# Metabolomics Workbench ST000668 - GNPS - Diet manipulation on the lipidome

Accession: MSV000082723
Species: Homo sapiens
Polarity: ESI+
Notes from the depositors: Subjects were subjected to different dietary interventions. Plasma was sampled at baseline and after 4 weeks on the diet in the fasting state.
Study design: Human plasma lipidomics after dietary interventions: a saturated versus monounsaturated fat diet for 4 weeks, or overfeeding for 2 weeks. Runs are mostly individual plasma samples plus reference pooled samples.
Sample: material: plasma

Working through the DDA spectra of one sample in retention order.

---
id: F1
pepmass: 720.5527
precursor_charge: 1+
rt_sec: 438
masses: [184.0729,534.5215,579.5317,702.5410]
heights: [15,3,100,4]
ion: ["C5H15NO4P+",null,"C37H71O4+ (C2H8NO4P lost)","C39H77NO7P+ (H2O lost)"]
Assignment: Ion formula C39H79NO8P+; adduct and structure open. Likely class: Glycerophospholipids.

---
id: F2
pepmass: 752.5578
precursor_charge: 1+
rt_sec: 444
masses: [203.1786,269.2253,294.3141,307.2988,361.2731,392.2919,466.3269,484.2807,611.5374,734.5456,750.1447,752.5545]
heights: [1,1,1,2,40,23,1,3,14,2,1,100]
ion: [null,null,null,"C21H39O+","C23H37O3+",null,null,"C25H43NO6P+","C41H71O3+ (C2H8NO4P lost)","C43H77NO6P+ (H2O lost)",null,"C43H79NO7P+ precursor"]
Assignment: [M+H]+ of PE O-38:5, C43H78NO7P.

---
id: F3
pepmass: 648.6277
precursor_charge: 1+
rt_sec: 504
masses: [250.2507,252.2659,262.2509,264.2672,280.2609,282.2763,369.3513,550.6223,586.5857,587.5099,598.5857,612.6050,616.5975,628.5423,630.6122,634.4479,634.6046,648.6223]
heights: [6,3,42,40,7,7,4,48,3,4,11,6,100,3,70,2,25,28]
ion: ["C17H32N+",null,"C18H32N+","C18H34N+","C18H34NO+",null,null,null,null,null,null,"C42H78NO+ (2 H2O lost)","C41H78NO2+ (CH4O lost)",null,null,null,null,"C42H82NO3+ precursor"]
Assignment: Cer 42:2;O2, C42H81NO3, [M+H]+; ceramide by its class-specific fragments.

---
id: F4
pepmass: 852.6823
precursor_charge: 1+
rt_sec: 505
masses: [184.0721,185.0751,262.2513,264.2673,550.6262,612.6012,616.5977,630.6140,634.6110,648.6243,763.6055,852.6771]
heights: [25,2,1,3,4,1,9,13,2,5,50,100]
ion: ["C5H15NO4P+",null,null,"C18H34N+","C38H80N+",null,"C41H78NO2+","C42H80NO2+","C41H80NO3+","C42H82NO3+",null,"C50H95NO7P+ precursor"]
Assignment: Lipid: PC O-42:4 (C50H94NO7P, [M+H]+).

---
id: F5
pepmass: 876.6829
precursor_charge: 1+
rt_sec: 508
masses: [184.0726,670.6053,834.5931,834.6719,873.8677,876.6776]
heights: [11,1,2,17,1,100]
ion: ["C5H15NO4P+",null,null,"C50H93NO6P+ (C2H2O lost)",null,"C52H95NO7P+ precursor"]
Assignment: Lipid: PC O-44:6 (C52H94NO7P, [M+H]+).

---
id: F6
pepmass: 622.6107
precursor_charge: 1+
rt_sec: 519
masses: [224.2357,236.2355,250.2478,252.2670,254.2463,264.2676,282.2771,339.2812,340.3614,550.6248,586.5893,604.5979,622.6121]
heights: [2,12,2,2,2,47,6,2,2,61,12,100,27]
ion: [null,"C16H30N+",null,null,null,"C18H34N+","C18H36NO+",null,null,"C38H80N+ (C2O3 lost)","C40H76NO+ (2 H2O lost)","C40H78NO2+ (H2O lost)","C40H80NO3+ precursor"]
Assignment: Fragments are those of a ceramide. Mass fits Cer 18:1;O2/22:0, C40H79NO3, as [M+H]+. Double-bond positions are not determined.

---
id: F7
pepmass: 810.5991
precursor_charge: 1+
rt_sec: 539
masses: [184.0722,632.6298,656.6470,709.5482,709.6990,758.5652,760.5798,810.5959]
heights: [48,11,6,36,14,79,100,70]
ion: ["C5H15NO4P+","C42H82NO2+ (C4H3O6P lost)",null,"C42H78O6P+ (C4H7NO2 lost)",null,"C42H81NO8P+ (C4H4 lost)","C42H83NO8P+ (C4H2 lost)","C46H85NO8P+ precursor"]
Assignment: Ion C46H85NO8P+, likely [M+H]+ of C46H84NO8P; structure open. Likely class: Glycerophospholipids.

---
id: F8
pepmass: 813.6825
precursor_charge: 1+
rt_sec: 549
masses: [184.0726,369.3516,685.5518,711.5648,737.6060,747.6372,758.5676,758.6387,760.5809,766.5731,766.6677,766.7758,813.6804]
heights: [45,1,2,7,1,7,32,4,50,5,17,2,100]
ion: ["C5H15NO4P+",null,null,"C42H80O6P+ (C5H14N2 lost)",null,null,null,"C44H89NO6P+ (C3H5N lost)",null,null,null,null,"C47H94N2O6P+ precursor"]
Assignment: sphingomyelin; SM 42:2;O2; C47H93N2O6P; [M+H]+. Only the total of carbons and double bonds is known.

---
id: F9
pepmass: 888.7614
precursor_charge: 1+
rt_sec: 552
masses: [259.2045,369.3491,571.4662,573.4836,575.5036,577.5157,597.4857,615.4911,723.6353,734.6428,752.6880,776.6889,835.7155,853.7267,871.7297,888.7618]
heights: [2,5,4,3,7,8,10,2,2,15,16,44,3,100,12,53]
ion: [null,"C27H45+",null,null,"C37H67O4+","C37H69O4+",null,null,null,"C46H86O6+•","C50H90NO3+ (C5H12O4 lost)","C52H90NO3+ (C3H12O4 lost)",null,"C55H97O6+ (H2O + NH3 lost)",null,"C55H102NO7+ precursor"]
Assignment: Ion formula C55H102NO7+; adduct and structure open. Likely class: Glycerolipids.

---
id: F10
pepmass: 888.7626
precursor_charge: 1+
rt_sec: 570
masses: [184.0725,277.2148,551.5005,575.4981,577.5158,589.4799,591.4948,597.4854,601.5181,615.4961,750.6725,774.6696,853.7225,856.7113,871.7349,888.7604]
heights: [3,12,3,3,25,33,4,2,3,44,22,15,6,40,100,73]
ion: [null,"C18H29O2+",null,null,"C37H69O4+","C37H65O5+",null,null,null,"C39H67O5+",null,null,"C55H97O6+ (H2O + NH3 lost)","C54H96O7+•","C55H99O7+ (NH3 lost)","C55H102NO7+ precursor"]
Assignment: Ion C55H102NO7+, likely [M+NH4]+ of C55H98O7; structure open. Likely class: Glycerolipids.

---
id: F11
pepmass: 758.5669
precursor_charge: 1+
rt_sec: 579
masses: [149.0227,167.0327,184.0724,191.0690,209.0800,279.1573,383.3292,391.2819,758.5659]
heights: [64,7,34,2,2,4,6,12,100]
ion: ["C8H5O3+","C8H7O4+","C5H15NO4P+",null,null,"C16H23O4+","C27H43O+","C24H39O4+","C42H81NO8P+ precursor"]
Assignment: Level 3: PC 34:2 | C42H80NO8P | [M+H]+.

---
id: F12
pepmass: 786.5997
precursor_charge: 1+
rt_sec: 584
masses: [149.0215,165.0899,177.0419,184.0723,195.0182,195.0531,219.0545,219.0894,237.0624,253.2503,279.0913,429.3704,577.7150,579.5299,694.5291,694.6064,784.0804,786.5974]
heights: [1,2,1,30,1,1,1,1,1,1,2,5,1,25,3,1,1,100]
ion: [null,"C10H13O2+",null,"C5H15NO4P+",null,null,null,null,null,null,null,"C29H49O2+",null,"C37H71O4+",null,null,null,"C44H85NO8P+ precursor"]
Assignment: Lipid: PC 36:2 (C44H84NO8P, [M+H]+). Only the total of carbons and double bonds is known.

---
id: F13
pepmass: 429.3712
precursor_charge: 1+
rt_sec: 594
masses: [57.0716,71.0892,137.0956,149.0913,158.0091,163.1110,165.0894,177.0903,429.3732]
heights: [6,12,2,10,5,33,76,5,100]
ion: [null,null,null,null,null,"C11H15O+","C10H13O2+","C11H13O2+","C29H49O2+ precursor"]
Assignment: Ion formula C29H49O2+; adduct and structure open. Likely class: Prenol lipids.
Structure candidates for C29H48O2 [M+H]+, most likely first: Cc1c(C)c2c(c(C)c1O)CCC(C)(C=CCC(C)CCCC(C)CCCC(C)C)O2 (0.26); other (0.74)

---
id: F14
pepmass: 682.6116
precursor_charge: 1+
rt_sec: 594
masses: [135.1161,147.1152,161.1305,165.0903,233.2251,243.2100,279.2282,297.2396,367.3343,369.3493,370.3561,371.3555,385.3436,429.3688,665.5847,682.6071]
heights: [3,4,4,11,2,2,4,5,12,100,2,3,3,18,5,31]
ion: [null,null,null,"C10H13O2+",null,null,null,"C18H33O3+","C27H43+","C27H45+",null,null,null,"C29H49O2+","C45H77O3+ (NH3 lost)","C45H80NO3+ precursor"]
Assignment: Ion formula C45H80NO3+; adduct and structure open. Likely class: Steroids and steroid derivatives.

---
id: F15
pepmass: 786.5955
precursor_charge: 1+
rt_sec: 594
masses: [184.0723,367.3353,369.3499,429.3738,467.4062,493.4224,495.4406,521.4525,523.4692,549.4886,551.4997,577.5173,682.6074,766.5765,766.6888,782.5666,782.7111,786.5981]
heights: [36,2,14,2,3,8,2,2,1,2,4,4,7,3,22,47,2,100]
ion: ["C5H15NO4P+","C27H43+","C27H45+","C29H49O2+","C29H55O4+","C31H57O4+",null,"C33H61O4+",null,"C35H65O4+","C35H67O4+","C37H69O4+",null,null,null,null,null,"C44H85NO8P+ precursor"]
Assignment: Lipid: PC 36:2 (C44H84NO8P, [M+H]+). Sum composition; the individual chains are not resolved.

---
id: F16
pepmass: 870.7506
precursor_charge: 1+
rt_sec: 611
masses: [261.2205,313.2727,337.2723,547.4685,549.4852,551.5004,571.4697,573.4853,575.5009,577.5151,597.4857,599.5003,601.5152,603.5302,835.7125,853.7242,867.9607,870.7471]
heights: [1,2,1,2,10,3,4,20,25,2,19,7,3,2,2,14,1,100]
ion: ["C18H29O+","C19H37O3+","C21H37O3+","C35H63O4+","C35H65O4+","C35H67O4+","C37H63O4+","C37H65O4+","C37H67O4+","C37H69O4+","C39H65O4+","C39H67O4+","C39H69O4+","C39H71O4+","C55H95O5+ (H2O + NH3 lost)","C55H97O6+ (NH3 lost)",null,"C55H100NO6+ precursor"]
Assignment: triacylglycerol; TG 52:5; C55H96O6; [M+NH4]+.

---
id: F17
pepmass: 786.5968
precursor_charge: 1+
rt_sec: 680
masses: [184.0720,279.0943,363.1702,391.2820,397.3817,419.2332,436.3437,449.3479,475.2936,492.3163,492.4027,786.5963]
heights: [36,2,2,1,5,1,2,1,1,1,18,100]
ion: ["C5H15NO4P+",null,"C20H28O4P+",null,"C29H49+",null,"C26H46NO4+",null,null,null,"C30H54NO4+","C44H85NO8P+ precursor"]
Assignment: [M+H]+ of PC 36:2, C44H84NO8P (rule-based lipid annotation). Sum composition; the individual chains are not resolved.

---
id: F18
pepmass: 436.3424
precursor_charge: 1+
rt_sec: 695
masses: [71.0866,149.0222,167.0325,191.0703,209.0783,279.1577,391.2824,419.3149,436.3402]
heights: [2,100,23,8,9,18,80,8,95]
ion: [null,"C8H5O3+","C8H7O4+","C11H11O3+",null,"C16H23O4+ (C10H23N lost)","C24H39O4+ (C2H7N lost)","C26H43O4+ (NH3 lost)","C26H46NO4+ precursor"]
Assignment: Ion C26H46NO4+, likely [M+NH4]+ of C26H42O4; structure open. Likely class: Benzene and substituted derivatives.
